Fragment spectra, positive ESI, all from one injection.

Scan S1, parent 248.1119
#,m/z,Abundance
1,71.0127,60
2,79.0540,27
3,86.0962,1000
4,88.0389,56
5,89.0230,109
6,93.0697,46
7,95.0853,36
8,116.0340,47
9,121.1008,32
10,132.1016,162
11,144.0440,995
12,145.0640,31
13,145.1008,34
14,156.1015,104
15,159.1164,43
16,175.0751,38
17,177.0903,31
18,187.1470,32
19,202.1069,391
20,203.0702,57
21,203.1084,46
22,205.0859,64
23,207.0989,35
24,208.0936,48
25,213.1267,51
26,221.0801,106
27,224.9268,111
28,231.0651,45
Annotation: Likely formula C10H17NO6 ([M+H]+, ion C10H18NO6+). Likely class: Carboxylic acids and derivatives. Observed at 116 s.
Annotated peaks: 71.0127 = C3H3O2+; 86.0962 = C5H12N+; 88.0389 = C3H6NO2+; 89.0230 = C3H5O3+; 93.0697 = C7H9+; 116.0340 = C4H6NO3+; 132.1016 = C6H14NO2+; 144.0440 = C9H6NO+; 156.1015 = C8H14NO2+ loss of C2H4O4; 202.1069 = C9H16NO4+ loss of CH2O2

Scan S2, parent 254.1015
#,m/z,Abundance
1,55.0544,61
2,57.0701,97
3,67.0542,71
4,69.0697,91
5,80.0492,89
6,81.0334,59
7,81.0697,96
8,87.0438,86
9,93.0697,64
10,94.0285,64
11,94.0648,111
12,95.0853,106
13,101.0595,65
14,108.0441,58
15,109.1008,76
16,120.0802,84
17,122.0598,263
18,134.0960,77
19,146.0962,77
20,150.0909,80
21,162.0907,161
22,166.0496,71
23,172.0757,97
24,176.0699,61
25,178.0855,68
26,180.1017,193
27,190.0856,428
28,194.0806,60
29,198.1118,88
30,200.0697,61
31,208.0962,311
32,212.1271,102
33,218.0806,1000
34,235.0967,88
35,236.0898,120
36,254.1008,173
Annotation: Composition C12H16NO5+; not identified further. Observed at 117 s.
Annotated peaks: 55.0544 = C4H7+; 57.0701 = C4H9+; 67.0542 = C5H7+; 69.0697 = C5H9+; 80.0492 = C5H6N+; 81.0334 = C5H5O+; 81.0697 = C6H9+; 87.0438 = C4H7O2+; 93.0697 = C7H9+; 94.0285 = C5H4NO+; 94.0648 = C6H8N+; 95.0853 = C7H11+; 101.0595 = C5H9O2+; 108.0441 = C6H6NO+; 109.1008 = C8H13+; 120.0802 = C8H10N+; 122.0598 = C7H8NO+; 134.0960 = C9H12N+; 146.0962 = C10H12N+; 150.0909 = C9H12NO+; 162.0907 = C10H12NO+ loss of C2H4O4; 166.0496 = C8H8NO3+ loss of C4H8O2; 172.0757 = C11H10NO+ loss of CH6O4; 176.0699 = C10H10NO2+ loss of C2H6O3; 178.0855 = C10H12NO2+ loss of C2H4O3; 180.1017 = C10H14NO2+ loss of C2H2O3; 190.0856 = C11H12NO2+ loss of CH2O2 + H2O; 194.0806 = C10H12NO3+ loss of C2H4O2; 198.1118 = C10H16NO3+ loss of C2O2; 200.0697 = C12H10NO2+ loss of 3 H2O; 208.0962 = C11H14NO3+ loss of CH2O2; 218.0806 = C12H12NO3+ loss of 2 H2O; 254.1008 = C12H16NO5+ precursor

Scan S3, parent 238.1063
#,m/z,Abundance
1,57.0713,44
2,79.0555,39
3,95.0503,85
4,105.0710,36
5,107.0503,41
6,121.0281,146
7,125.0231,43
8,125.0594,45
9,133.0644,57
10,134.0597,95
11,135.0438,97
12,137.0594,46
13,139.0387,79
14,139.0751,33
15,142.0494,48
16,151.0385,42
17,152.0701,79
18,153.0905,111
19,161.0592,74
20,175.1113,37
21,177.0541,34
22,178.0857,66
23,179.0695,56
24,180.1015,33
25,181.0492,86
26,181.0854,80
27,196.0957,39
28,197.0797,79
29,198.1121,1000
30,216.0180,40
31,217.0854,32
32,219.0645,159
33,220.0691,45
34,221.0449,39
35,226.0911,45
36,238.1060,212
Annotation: Composition C12H16NO4+; not identified further. Observed at 118 s.
Annotated peaks: 121.0281 = C7H5O2+; 125.0231 = C6H5O3+; 125.0594 = C7H9O2+; 133.0644 = C9H9O+; 134.0597 = C8H8NO+; 135.0438 = C8H7O2+; 137.0594 = C8H9O2+; 139.0387 = C7H7O3+ loss of C5H9NO; 142.0494 = C6H8NO3+ loss of C6H8O; 151.0385 = C8H7O3+ loss of C4H9NO; 152.0701 = C8H10NO2+ loss of C4H6O2; 153.0905 = C9H13O2+ loss of C3H3NO2; 161.0592 = C10H9O2+ loss of C2H7NO2; 178.0857 = C10H12NO2+ loss of C2H4O2; 179.0695 = C10H11O3+ loss of C2H5NO; 181.0492 = C9H9O4+ loss of C3H7N; 181.0854 = C10H13O3+ loss of C2H3NO; 197.0797 = C10H13O4+ loss of C2H3N; 238.1060 = C12H16NO4+ precursor

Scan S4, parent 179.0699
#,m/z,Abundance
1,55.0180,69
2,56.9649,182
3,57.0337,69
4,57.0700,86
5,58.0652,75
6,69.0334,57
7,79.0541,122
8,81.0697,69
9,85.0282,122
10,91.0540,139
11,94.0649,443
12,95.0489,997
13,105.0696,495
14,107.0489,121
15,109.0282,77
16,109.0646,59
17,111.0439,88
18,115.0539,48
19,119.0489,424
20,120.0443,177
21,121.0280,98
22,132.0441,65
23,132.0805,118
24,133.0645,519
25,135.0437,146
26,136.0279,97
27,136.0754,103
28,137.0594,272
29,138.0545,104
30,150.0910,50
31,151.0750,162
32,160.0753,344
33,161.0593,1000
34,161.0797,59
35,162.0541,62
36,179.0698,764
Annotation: Composition C10H11O3+; not identified further. Observed at 118 s.
Annotated peaks: 55.0180 = C3H3O+; 57.0337 = C3H5O+; 69.0334 = C4H5O+; 79.0541 = C6H7+; 81.0697 = C6H9+ loss of C4H2O3; 85.0282 = C4H5O2+ loss of C6H6O; 91.0540 = C7H7+ loss of C3H4O3; 95.0489 = C6H7O+ loss of C4H4O2; 105.0696 = C8H9+ loss of C2H2O3; 107.0489 = C7H7O+ loss of C3H4O2; 109.0282 = C6H5O2+ loss of C4H6O; 109.0646 = C7H9O+ loss of C3H2O2; 111.0439 = C6H7O2+ loss of C4H4O; 115.0539 = C9H7+ loss of CH2O2 + H2O; 119.0489 = C8H7O+ loss of C2H4O2; 121.0280 = C7H5O2+ loss of C3H6O; 133.0645 = C9H9O+ loss of CH2O2; 135.0437 = C8H7O2+ loss of C2H4O; 137.0594 = C8H9O2+ loss of C2H2O; 151.0750 = C9H11O2+ loss of CO; 161.0593 = C10H9O2+ loss of H2O; 179.0698 = C10H11O3+ precursor

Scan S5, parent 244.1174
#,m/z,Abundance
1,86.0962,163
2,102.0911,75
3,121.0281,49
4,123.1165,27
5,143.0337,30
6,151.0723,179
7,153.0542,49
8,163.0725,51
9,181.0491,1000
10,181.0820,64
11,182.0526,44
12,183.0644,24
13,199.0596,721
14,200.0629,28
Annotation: Likely formula C11H14O5 ([M+NH4]+, ion C11H18NO5+). Observed at 123 s.
Annotated peaks: 121.0281 = C7H5O2+; 153.0542 = C8H9O3+ loss of C3H9NO2; 181.0491 = C9H9O4+ loss of C2H9NO; 199.0596 = C9H11O5+ loss of C2H7N

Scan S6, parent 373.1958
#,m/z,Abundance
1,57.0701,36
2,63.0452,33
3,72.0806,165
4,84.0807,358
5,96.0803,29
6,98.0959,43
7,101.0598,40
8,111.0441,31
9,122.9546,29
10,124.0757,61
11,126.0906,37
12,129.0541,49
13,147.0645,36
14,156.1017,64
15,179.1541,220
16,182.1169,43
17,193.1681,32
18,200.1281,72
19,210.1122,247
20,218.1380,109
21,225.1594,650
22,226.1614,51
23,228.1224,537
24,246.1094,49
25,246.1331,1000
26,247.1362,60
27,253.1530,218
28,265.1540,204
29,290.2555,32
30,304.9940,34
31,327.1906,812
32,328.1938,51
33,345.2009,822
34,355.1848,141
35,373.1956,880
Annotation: Likely formula C17H28N2O7 ([M+H]+, ion C17H29N2O7+). Observed at 126 s.
Annotated peaks: 72.0806 = C4H10N+; 84.0807 = C5H10N+; 98.0959 = C6H12N+; 101.0598 = C5H9O2+; 124.0757 = C7H10NO+; 129.0541 = C6H9O3+; 156.1017 = C8H14NO2+; 179.1541 = C11H19N2+; 182.1169 = C10H16NO2+; 200.1281 = C10H18NO3+; 210.1122 = C11H16NO3+; 218.1380 = C10H20NO4+; 225.1594 = C12H21N2O2+; 228.1224 = C11H18NO4+; 246.1331 = C11H20NO5+; 253.1530 = C13H21N2O3+; 265.1540 = C14H21N2O3+; 327.1906 = C16H27N2O5+ loss of CH2O2; 345.2009 = C16H29N2O6+ loss of CO; 355.1848 = C17H27N2O6+ loss of H2O; 373.1956 = C17H29N2O7+ precursor

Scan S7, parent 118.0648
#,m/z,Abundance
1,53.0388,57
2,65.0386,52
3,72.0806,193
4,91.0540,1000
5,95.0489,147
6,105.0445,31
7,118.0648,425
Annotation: Composition C8H8N+; not identified further. Observed at 126 s.
Annotated peaks: 53.0388 = C4H5+ loss of C4H3N; 65.0386 = C5H5+ loss of C3H3N; 91.0540 = C7H7+ loss of HCN; 118.0648 = C8H8N+ precursor

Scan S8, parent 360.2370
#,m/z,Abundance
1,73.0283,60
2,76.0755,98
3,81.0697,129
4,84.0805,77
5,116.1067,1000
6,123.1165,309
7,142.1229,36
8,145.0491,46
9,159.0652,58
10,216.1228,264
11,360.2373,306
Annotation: Likely formula C18H33NO6 ([M+H]+, ion C18H34NO6+). Observed at 129 s.
Annotated peaks: 73.0283 = C3H5O2+; 76.0755 = C3H10NO+; 81.0697 = C6H9+; 84.0805 = C5H10N+; 116.1067 = C6H14NO+; 123.1165 = C9H15+; 145.0491 = C6H9O4+; 159.0652 = C7H11O4+; 216.1228 = C10H18NO4+; 360.2373 = C18H34NO6+ precursor

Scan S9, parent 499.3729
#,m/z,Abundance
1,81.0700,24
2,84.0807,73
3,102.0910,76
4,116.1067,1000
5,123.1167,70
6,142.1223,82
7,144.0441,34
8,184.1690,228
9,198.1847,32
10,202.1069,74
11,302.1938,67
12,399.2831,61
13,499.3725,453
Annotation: Likely formula C27H50N2O6 ([M+H]+, ion C27H51N2O6+). Observed at 129 s.
Annotated peaks: 84.0807 = C5H10N+; 102.0910 = C5H12NO+; 116.1067 = C6H14NO+; 123.1167 = C9H15+; 142.1223 = C8H16NO+; 184.1690 = C11H22NO+; 202.1069 = C9H16NO4+; 399.2831 = C21H39N2O5+; 499.3725 = C27H51N2O6+ precursor

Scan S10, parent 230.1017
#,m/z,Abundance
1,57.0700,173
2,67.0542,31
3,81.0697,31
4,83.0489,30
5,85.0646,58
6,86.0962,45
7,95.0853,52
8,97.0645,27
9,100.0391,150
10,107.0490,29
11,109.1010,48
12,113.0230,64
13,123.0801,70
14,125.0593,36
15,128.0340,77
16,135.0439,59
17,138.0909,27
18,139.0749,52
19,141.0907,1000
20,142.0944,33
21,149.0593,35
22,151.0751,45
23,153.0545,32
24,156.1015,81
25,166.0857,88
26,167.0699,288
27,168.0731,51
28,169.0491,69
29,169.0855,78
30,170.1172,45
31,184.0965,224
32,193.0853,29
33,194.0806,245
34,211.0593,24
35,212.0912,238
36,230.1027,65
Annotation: Likely formula C10H15NO5 ([M+H]+, ion C10H16NO5+). Observed at 134 s.
Annotated peaks: 57.0700 = C4H9+; 85.0646 = C5H9O+; 86.0962 = C5H12N+; 95.0853 = C7H11+; 100.0391 = C4H6NO2+; 109.1010 = C8H13+; 113.0230 = C5H5O3+; 123.0801 = C8H11O+; 128.0340 = C5H6NO3+; 135.0439 = C8H7O2+ loss of C2H9NO3; 139.0749 = C8H11O2+ loss of C2H5NO3; 141.0907 = C8H13O2+ loss of C2H3NO3; 151.0751 = C9H11O2+ loss of CH5NO3; 156.1015 = C8H14NO2+ loss of C2H2O3; 166.0857 = C9H12NO2+ loss of CH2O2 + H2O; 167.0699 = C9H11O3+ loss of CH5NO2; 169.0491 = C8H9O4+ loss of C2H7NO; 169.0855 = C9H13O3+ loss of CH3NO2; 184.0965 = C9H14NO3+ loss of CH2O2; 194.0806 = C10H12NO3+ loss of 2 H2O; 212.0912 = C10H14NO4+ loss of H2O; 230.1027 = C10H16NO5+ precursor

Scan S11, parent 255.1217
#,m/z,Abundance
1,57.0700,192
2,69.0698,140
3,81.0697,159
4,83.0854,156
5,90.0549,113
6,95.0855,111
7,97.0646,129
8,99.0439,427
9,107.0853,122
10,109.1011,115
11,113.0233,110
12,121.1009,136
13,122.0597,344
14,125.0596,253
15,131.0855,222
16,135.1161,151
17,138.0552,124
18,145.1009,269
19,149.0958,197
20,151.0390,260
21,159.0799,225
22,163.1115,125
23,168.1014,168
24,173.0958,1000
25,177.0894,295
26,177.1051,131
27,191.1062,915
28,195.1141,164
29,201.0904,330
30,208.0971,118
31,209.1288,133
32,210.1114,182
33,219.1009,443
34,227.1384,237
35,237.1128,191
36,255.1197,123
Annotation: Likely formula C13H18O5 ([M+H]+, ion C13H19O5+). Observed at 135 s.
Annotated peaks: 57.0700 = C4H9+; 69.0698 = C5H9+; 81.0697 = C6H9+; 83.0854 = C6H11+; 95.0855 = C7H11+; 97.0646 = C6H9O+; 99.0439 = C5H7O2+; 107.0853 = C8H11+; 109.1011 = C8H13+; 113.0233 = C5H5O3+; 121.1009 = C9H13+; 125.0596 = C7H9O2+; 131.0855 = C10H11+; 135.1161 = C10H15+; 145.1009 = C11H13+; 149.0958 = C10H13O+; 151.0390 = C8H7O3+; 159.0799 = C11H11O+ loss of C2H8O4; 163.1115 = C11H15O+ loss of C2H4O4; 173.0958 = C12H13O+ loss of CH6O4; 191.1062 = C12H15O2+ loss of CH2O2 + H2O; 201.0904 = C13H13O2+ loss of 3 H2O; 219.1009 = C13H15O3+ loss of 2 H2O; 255.1197 = C13H19O5+ precursor

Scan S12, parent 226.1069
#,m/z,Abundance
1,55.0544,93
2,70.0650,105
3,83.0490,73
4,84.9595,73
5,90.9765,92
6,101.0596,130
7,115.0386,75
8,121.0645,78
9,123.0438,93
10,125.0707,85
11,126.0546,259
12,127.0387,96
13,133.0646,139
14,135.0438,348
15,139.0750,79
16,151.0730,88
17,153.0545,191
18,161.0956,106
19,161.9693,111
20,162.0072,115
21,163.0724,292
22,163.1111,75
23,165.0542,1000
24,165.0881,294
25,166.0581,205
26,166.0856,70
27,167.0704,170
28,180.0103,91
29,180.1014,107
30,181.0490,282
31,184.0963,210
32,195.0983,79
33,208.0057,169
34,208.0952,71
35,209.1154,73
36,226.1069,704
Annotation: Composition C11H16NO4+; not identified further. Observed at 137 s.
Annotated peaks: 55.0544 = C4H7+; 70.0650 = C4H8N+; 83.0490 = C5H7O+; 101.0596 = C5H9O2+; 115.0386 = C5H7O3+; 121.0645 = C8H9O+; 123.0438 = C7H7O2+; 126.0546 = C6H8NO2+; 127.0387 = C6H7O3+ loss of C5H9NO; 133.0646 = C9H9O+ loss of C2H7NO3; 135.0438 = C8H7O2+ loss of C3H9NO2; 139.0750 = C8H11O2+ loss of C3H5NO2; 153.0545 = C8H9O3+ loss of C3H7NO; 165.0542 = C9H9O3+ loss of C2H7NO; 166.0856 = C9H12NO2+ loss of C2H4O2; 167.0704 = C9H11O3+ loss of C2H5NO; 180.1014 = C10H14NO2+ loss of CH2O2; 181.0490 = C9H9O4+ loss of C2H7N; 184.0963 = C9H14NO3+ loss of C2H2O; 226.1069 = C11H16NO4+ precursor

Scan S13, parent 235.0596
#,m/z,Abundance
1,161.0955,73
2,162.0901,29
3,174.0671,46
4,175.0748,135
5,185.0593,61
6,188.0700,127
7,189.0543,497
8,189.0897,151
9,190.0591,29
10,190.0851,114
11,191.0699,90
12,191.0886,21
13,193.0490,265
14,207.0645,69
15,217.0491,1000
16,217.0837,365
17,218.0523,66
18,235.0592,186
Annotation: Likely formula C12H10O5 ([M+H]+, ion C12H11O5+). Observed at 138 s.
Annotated peaks: 189.0543 = C11H9O3+ loss of CH2O2; 191.0699 = C11H11O3+ loss of CO2; 193.0490 = C10H9O4+ loss of C2H2O; 207.0645 = C11H11O4+ loss of CO; 217.0491 = C12H9O4+ loss of H2O; 235.0592 = C12H11O5+ precursor
Ranked candidates for C12H10O5 [M+H]+: Cc1cc(=O)c2c(CC(=O)O)cc(O)cc2o1, p=0.12; Anhydrobrazilic Acid, COc1ccc2c(=O)c(CC(=O)O)coc2c1, p=0.08; 6-acetyl-5,7-dihydroxy-2-methylchromen-4-one, CC(=O)c1c(O)cc2oc(C)cc(=O)c2c1O, p=0.04; something else, p=0.76

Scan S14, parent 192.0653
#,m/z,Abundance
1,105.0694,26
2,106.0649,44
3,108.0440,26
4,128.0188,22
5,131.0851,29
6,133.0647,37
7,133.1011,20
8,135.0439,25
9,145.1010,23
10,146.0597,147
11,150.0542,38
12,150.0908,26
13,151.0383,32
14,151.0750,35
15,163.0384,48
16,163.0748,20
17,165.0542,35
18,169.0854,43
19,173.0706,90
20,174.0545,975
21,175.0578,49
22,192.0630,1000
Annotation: Composition C10H10NO3+; not identified further. Observed at 140 s.
Annotated peaks: 106.0649 = C7H8N+ loss of C3H2O3; 146.0597 = C9H8NO+ loss of CH2O2; 163.0384 = C9H7O3+ loss of CH3N; 174.0545 = C10H8NO2+ loss of H2O; 192.0630 = C10H10NO3+ precursor

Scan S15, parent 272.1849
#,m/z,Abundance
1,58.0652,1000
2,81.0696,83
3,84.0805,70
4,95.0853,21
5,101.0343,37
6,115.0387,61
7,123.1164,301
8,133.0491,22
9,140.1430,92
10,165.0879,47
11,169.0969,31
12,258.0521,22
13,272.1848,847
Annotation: Likely formula C14H25NO4 ([M+H]+, ion C14H26NO4+). Likely class: Fatty Acyls. Observed at 143 s.
Annotated peaks: 58.0652 = C3H8N+; 81.0696 = C6H9+; 84.0805 = C5H10N+; 115.0387 = C5H7O3+; 123.1164 = C9H15+; 140.1430 = C9H18N+; 272.1848 = C14H26NO4+ precursor
Ranked candidates for C14H25NO4 [M+H]+: COC(=O)CCC(=O)OC1CC(C)(C)NC(C)(C)C1, p=0.25; CC1(C)CC(OC(=O)CCCC(=O)O)CC(C)(C)N1, p=0.23; CC(CC(=O)OC1CC(C)(C)NC(C)(C)C1)C(=O)O, p=0.04; something else, p=0.48

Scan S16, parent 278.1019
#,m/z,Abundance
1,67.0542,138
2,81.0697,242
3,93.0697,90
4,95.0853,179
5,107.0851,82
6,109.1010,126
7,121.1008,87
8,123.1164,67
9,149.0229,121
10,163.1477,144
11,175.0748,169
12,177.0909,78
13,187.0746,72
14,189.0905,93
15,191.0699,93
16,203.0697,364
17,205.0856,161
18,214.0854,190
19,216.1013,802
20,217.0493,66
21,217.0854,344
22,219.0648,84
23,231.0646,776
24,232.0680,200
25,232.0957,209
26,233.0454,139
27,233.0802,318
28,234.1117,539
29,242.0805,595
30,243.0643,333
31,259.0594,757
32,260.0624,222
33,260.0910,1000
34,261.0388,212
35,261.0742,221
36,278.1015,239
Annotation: Composition C14H16NO5+; not identified further. Observed at 145 s.
Annotated peaks: 67.0542 = C5H7+; 81.0697 = C6H9+; 93.0697 = C7H9+; 95.0853 = C7H11+; 107.0851 = C8H11+; 109.1010 = C8H13+; 121.1008 = C9H13+; 149.0229 = C8H5O3+; 175.0748 = C11H11O2+; 177.0909 = C11H13O2+; 187.0746 = C12H11O2+ loss of C2H5NO3; 189.0905 = C12H13O2+ loss of C2H3NO3; 191.0699 = C11H11O3+ loss of C3H5NO2; 203.0697 = C12H11O3+ loss of C2H5NO2; 205.0856 = C12H13O3+ loss of C2H3NO2; 214.0854 = C13H12NO2+ loss of CH2O2 + H2O; 216.1013 = C13H14NO2+ loss of CH2O3; 217.0493 = C12H9O4+ loss of C2H7NO; 217.0854 = C13H13O3+ loss of CH3NO2; 219.0648 = C12H11O4+ loss of C2H5NO; 231.0646 = C13H11O4+ loss of CH5NO; 232.0957 = C13H14NO3+ loss of CH2O2; 233.0802 = C13H13O4+ loss of CH3NO; 234.1117 = C13H16NO3+ loss of CO2; 242.0805 = C14H12NO3+ loss of 2 H2O; 243.0643 = C14H11O4+ loss of H2O + NH3; 260.0910 = C14H14NO4+ loss of H2O; 261.0742 = C14H13O5+ loss of NH3; 278.1015 = C14H16NO5+ precursor

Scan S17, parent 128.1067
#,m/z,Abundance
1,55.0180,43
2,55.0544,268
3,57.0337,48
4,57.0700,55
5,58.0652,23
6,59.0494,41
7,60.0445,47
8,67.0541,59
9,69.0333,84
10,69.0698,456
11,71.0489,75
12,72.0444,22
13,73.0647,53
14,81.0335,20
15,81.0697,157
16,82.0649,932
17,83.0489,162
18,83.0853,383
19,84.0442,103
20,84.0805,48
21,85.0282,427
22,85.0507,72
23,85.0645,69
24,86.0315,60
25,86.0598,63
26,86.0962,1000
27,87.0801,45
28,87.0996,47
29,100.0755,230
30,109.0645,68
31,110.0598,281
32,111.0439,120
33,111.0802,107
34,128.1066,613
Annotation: Composition C7H14NO+; not identified further. Observed at 146 s.
Annotated peaks: 55.0180 = C3H3O+ loss of C4H11N; 55.0544 = C4H7+ loss of C3H7NO; 57.0337 = C3H5O+ loss of C4H9N; 57.0700 = C4H9+ loss of C3H5NO; 59.0494 = C3H7O+ loss of C4H7N; 60.0445 = C2H6NO+ loss of C5H8; 67.0541 = C5H7+ loss of C2H7NO; 69.0333 = C4H5O+ loss of C3H9N; 69.0698 = C5H9+ loss of C2H5NO; 71.0489 = C4H7O+ loss of C3H7N; 73.0647 = C4H9O+ loss of C3H5N; 81.0697 = C6H9+ loss of CH5NO; 82.0649 = C5H8N+ loss of C2H6O; 83.0489 = C5H7O+ loss of C2H7N; 83.0853 = C6H11+ loss of CH3NO; 84.0442 = C4H6NO+ loss of C3H8; 84.0805 = C5H10N+ loss of C2H4O; 85.0645 = C5H9O+ loss of C2H5N; 86.0598 = C4H8NO+ loss of C3H6; 86.0962 = C5H12N+ loss of C2H2O; 87.0801 = C5H11O+ loss of C2H3N; 100.0755 = C5H10NO+ loss of C2H4; 111.0802 = C7H11O+ loss of NH3; 128.1066 = C7H14NO+ precursor
Ranked candidates: 3-Amino-5-methylhexanoic acid, CC(C)CC(N)CC(=O)O as [M+H-H2O]+, p=0.24; 4-butylazetidin-2-one, CCCCC1CC(=O)N1 as [M+H]+, p=0.05; 3-Amino-4-methylhexanoic acid, CCC(C)C(N)CC(=O)O as [M+H-H2O]+, p=0.04; 4-(2-methylpropyl)azetidin-2-one, CC(C)CC1CC(=O)N1 as [M+H]+, p=0.03; something else, p=0.64

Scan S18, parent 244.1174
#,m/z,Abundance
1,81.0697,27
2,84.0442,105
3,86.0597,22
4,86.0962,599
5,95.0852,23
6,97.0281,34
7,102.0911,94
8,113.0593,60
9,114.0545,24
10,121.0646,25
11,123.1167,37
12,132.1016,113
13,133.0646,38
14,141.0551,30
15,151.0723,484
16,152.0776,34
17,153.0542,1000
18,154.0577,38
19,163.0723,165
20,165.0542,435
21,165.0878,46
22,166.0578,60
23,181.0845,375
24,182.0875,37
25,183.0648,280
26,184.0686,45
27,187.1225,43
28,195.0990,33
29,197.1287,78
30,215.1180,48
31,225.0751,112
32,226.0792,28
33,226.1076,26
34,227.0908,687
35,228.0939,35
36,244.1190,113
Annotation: Composition C11H18NO5+; not identified further. Observed at 147 s.
Annotated peaks: 113.0593 = C6H9O2+; 153.0542 = C8H9O3+ loss of C3H9NO2; 165.0542 = C9H9O3+ loss of C2H9NO2; 181.0845 = C10H13O3+ loss of CH5NO2; 183.0648 = C9H11O4+ loss of C2H7NO; 227.0908 = C11H15O5+ loss of NH3; 244.1190 = C11H18NO5+ precursor

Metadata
Species: Alternaria
Acquired on: Q Exactive
Preparation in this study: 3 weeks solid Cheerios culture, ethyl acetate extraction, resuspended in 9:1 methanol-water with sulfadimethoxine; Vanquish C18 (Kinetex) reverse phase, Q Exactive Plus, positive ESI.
Extract: ethyl acetate
Material: fungal culture extract
Time: 3 weeks
Method: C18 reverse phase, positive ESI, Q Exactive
Dataset: Chemical and Genetic Fungal Diversity
